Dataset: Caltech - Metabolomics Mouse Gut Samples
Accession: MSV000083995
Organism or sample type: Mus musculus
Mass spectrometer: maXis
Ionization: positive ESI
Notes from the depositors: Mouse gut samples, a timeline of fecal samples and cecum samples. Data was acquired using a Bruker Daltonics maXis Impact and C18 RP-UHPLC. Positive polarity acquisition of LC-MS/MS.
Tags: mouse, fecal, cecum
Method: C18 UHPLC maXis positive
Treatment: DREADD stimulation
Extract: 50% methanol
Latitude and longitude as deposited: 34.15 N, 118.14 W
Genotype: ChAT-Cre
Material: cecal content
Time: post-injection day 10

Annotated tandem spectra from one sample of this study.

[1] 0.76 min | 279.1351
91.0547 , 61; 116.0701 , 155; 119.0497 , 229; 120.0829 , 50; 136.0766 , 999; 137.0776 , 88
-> Assigned ions: 136.0766 C8H10NO+, 119.0497 C8H7O+. tyrosyl-proline, NC(Cc1ccc(O)cc1)C(=O)N1CCCC1C(=O)O or a close isomer (C14H18N2O4, [M+H]+). Likely class: Carboxylic acids and derivatives. (p = 0.95).
Possible structures for C14H18N2O4 [M+H]+ (probability): 0.95 tyrosyl-proline, NC(Cc1ccc(O)cc1)C(=O)N1CCCC1C(=O)O; 0.05 not listed

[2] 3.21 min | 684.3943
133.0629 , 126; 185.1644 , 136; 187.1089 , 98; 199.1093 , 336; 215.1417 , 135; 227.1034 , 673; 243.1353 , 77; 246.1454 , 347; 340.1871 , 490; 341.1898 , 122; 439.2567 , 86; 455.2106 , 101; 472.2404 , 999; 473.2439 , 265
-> Fragment formulas: 455.2106 C15H31N6O10+, 199.1093 C9H15N2O3+, 187.1089 C8H15N2O3+. Ion C31H54N7O10+, likely [M+H]+ of C31H53N7O10; structure open. Likely class: Carboxylic acids and derivatives. (p = 0.97)

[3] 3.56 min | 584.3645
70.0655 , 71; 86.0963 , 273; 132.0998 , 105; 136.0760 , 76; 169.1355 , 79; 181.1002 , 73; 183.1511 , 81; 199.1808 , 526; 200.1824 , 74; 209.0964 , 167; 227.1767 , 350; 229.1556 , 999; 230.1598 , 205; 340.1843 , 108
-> Fragments: 229.1556 C11H21N2O3+, 227.1767 C12H23N2O2+, 199.1808 C11H23N2O+, 86.0963 C5H12N+. Ion C28H50N5O8+, likely [M+H]+ of C28H49N5O8; structure open. (p = 0.92)

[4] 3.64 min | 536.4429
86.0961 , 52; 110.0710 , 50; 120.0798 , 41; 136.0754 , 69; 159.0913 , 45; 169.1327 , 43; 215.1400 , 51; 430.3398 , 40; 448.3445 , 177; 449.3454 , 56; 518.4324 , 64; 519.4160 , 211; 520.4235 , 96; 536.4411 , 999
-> Assigned ions: 519.4160 C31H55N2O4+, 518.4324 C31H56N3O3+, 448.3445 C27H46NO4+, 136.0754 C8H10NO+. Ion formula C31H58N3O4+; adduct and structure open. (p = 0.99)

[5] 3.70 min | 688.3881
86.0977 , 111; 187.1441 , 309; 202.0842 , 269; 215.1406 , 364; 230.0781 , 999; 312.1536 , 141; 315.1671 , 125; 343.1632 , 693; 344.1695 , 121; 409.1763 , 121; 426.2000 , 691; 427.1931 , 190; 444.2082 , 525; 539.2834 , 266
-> Fragments: 215.1406 C10H19N2O3+, 187.1441 C9H19N2O2+. Ion C30H54N7O11+, likely [M+H]+ of C30H53N7O11; structure open. (p = 0.97)

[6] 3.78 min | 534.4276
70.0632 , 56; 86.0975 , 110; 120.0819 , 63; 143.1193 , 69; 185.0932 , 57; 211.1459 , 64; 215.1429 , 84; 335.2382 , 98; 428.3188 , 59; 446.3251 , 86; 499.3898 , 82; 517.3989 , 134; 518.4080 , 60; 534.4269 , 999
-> Fragments: 517.3989 C31H53N2O4+, 86.0975 C5H12N+. Best ion formula, uncertain: C31H56N3O4+. (p = 0.76)

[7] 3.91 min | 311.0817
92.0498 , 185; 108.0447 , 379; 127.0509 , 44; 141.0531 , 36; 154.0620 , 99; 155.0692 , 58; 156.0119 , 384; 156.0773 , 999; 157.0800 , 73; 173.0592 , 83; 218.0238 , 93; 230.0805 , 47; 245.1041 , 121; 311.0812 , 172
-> Fragments: 156.0773 C6H10N3O2+, 156.0119 C6H6NO2S+, 108.0447 C6H6NO+, 92.0498 C6H6N+. Ion formula C12H15N4O4S+; adduct and structure open. Likely class: Benzene and substituted derivatives. (p = 1.00)

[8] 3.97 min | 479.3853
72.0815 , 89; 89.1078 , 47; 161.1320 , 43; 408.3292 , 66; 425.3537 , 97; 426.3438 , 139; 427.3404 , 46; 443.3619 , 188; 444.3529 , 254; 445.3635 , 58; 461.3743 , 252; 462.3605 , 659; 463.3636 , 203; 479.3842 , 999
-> Peaks explained: 462.3605 C28H48NO4+, 461.3743 C28H49N2O3+, 443.3619 C28H47N2O2+, 425.3537 C28H45N2O+. Ion C28H51N2O4+, likely [M+H]+ of C28H50N2O4; structure open. Likely class: Steroids and steroid derivatives. (p = 0.97).
Possible structures for C28H50N2O4 [M+H]+ (probability): 0.18 CC(CCC(=O)NCCCCN)C1CCC2C3C(O)C(O)C4CC(O)CCC4(C)C3CCC12C (in silico); 0.82 not listed

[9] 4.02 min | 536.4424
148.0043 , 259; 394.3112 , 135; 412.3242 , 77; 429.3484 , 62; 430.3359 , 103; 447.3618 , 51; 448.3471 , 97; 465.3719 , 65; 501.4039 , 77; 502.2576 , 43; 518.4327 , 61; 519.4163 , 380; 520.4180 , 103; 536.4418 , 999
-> Fragment formulas: 519.4163 C31H55N2O4+, 501.4039 C31H53N2O3+. Ion C31H58N3O4+, likely [M+H]+ of C31H57N3O4; structure open. Likely class: Steroids and steroid derivatives. (p = 0.95).
Possible structures for C31H57N3O4 [M+H]+ (probability): 0.11 CC(CCC(=O)NCCCNCCCCN)C1CCC2C3C(O)C(O)C4CC(O)CCC4(C)C3CCC12C (in silico); 0.03 Spermidine-CA, CC(CCC(=O)NCCCNCCCCN)C1CCC2C3C(O)CC4CC(O)CCC4(C)C3CC(O)C12C (in silico); 0.86 not listed

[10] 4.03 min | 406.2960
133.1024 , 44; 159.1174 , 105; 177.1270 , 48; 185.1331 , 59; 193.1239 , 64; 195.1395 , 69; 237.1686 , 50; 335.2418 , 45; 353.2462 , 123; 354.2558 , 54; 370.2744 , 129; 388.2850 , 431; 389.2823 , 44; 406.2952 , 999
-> Fragment formulas: 388.2850 C24H38NO3+, 370.2744 C24H36NO2+, 195.1395 C12H19O2+, 159.1174 C12H15+. Ion C24H40NO4+, likely [M+H]+ of C24H39NO4; structure open. Likely class: Steroids and steroid derivatives. (p = 0.90).
Possible structures (probability): 0.37 CC(CCC(=O)O)C1CCC2C3NC(=O)CC4CC(O)CCC4(C)C3CCC12C as [M+H]+; 0.12 CC(CCC(=O)O)C1CCC2C3C(=NO)CC4CC(O)CCC4(C)C3CCC12C as [M+H]+; 0.05 CC(CCC(=O)O)C1CCC2C1(C)CCC1C3(C)CCC(O)CC3CC(=O)C12N as [M+H]+; 0.05 CC(CCC(=O)O)C1CCC2C3C(O)CC4CC(N)(O)CCC4(C)C3CC(O)C12C as [M+H-H2O]+; 0.04 CC(CCC(=O)O)C1(N)CCC2C3C(=O)CC4CC(O)CCC4(C)C3CCC21C as [M+H]+; 0.37 not listed

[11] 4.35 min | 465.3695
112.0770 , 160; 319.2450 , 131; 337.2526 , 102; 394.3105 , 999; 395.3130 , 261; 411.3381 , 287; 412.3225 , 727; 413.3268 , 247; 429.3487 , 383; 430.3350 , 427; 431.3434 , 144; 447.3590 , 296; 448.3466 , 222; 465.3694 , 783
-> Fragments: 447.3590 C27H47N2O3+, 430.3350 C27H44NO3+, 429.3487 C27H45N2O2+, 412.3225 C27H42NO2+, 411.3381 C27H43N2O+, 394.3105 C27H40NO+. 1,3-diaminopropane-CA, CC(CCC(=O)NCCCN)C1CCC2C3C(O)CC4CC(O)CCC4(C)C3CC(O)C12C or a close isomer (C27H48N2O4, [M+H]+). Likely class: Steroids and steroid derivatives. (p = 0.93).
Possible structures for C27H48N2O4 [M+H]+ (probability): 0.36 1,3-diaminopropane-CA, CC(CCC(=O)NCCCN)C1CCC2C3C(O)CC4CC(O)CCC4(C)C3CC(O)C12C; 0.03 CC(CCC(=O)NCCCN)C1CCC2C3C(O)C(O)C4CC(O)CCC4(C)C3CCC12C (in silico); 0.61 not listed

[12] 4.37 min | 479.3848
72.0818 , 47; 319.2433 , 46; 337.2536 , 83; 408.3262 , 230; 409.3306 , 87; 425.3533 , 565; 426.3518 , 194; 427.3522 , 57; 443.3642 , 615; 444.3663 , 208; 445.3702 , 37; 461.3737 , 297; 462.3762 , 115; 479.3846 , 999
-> [M+H]+ of C28H50N2O4. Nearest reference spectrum Putrescine-CA, CC(CCC(=O)NCCCCN)C1CCC2C3C(O)CC4CC(O)CCC4(C)C3CC(O)C12C; the fit is partial, so an isomer is as likely.

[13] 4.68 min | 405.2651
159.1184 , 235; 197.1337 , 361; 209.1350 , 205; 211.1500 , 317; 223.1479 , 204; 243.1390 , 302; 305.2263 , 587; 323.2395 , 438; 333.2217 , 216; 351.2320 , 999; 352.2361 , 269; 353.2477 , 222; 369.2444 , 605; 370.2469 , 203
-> Losses: H4O2 (two waters) to 369.2444. Putatively 3a-7,12-diketo-cholanic-acid (C24H36O5, [M+H]+): CC(CCC(=O)O)C1CCC2C3C(=O)CC4CC(O)CCC4(C)C3CC(=O)C12C. Belongs to Lipids and lipid-like molecules / Steroids and steroid derivatives.

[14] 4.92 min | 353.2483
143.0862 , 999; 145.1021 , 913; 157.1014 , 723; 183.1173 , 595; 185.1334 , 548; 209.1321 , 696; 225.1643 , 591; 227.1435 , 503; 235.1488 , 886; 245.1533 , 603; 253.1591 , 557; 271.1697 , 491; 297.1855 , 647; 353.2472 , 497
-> Fragments: 145.1021 C11H13+, 143.0862 C11H11+. Ion formula C24H33O2+; adduct and structure open. Likely class: Steroids and steroid derivatives. May be an in-source fragment. (p = 1.00)

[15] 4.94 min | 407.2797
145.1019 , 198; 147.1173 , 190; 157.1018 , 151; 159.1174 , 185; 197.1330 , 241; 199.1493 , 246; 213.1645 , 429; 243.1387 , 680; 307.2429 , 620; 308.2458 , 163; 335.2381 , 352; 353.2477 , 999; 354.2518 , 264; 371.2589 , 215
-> Fragment formulas: 353.2477 C24H33O2+, 307.2429 C23H31+. [M+H]+, C24H38O5, CC(CCC(=O)O)C1CCC2C3C(O)CC4CC(O)CCC4(C)C3CC(=O)C12C, 3-alpha-7-beta-12-keto [level 2]. (Lipids and lipid-like molecules > Steroids and steroid derivatives)

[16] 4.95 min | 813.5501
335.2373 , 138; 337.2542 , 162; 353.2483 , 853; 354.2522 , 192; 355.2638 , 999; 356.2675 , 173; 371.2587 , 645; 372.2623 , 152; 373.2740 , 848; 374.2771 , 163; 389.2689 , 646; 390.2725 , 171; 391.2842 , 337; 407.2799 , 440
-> Main product ions: 373.2740 C24H37O3+, 355.2638 C24H35O2+, 353.2483 C24H33O2+. Ion formula C48H77O10+; adduct and structure open. Likely class: Steroids and steroid derivatives. (p = 1.00)

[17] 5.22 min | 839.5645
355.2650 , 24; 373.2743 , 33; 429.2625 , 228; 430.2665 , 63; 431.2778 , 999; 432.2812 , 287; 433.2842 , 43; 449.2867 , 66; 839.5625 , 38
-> Ion formula C48H80NaO10+; adduct and structure open. Likely class: Steroids and steroid derivatives. (p = 1.00)

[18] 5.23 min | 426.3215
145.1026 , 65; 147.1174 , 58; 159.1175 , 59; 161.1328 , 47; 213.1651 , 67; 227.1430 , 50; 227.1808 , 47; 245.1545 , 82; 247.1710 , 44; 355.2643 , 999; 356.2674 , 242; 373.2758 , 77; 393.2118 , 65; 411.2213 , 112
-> Main product ions: 373.2758 C24H37O3+, 355.2643 C24H35O2+. Formula C24H40O5, ion [M+NH4]+. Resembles cholic acid (C(CC(C)C1CCC2C3C(O)CC4CC(O)CCC4(C)C3CC(O)C12C)C(=O)O) but not peak for peak; possibly an isomer. (Lipids and lipid-like molecules / Steroids and steroid derivatives)
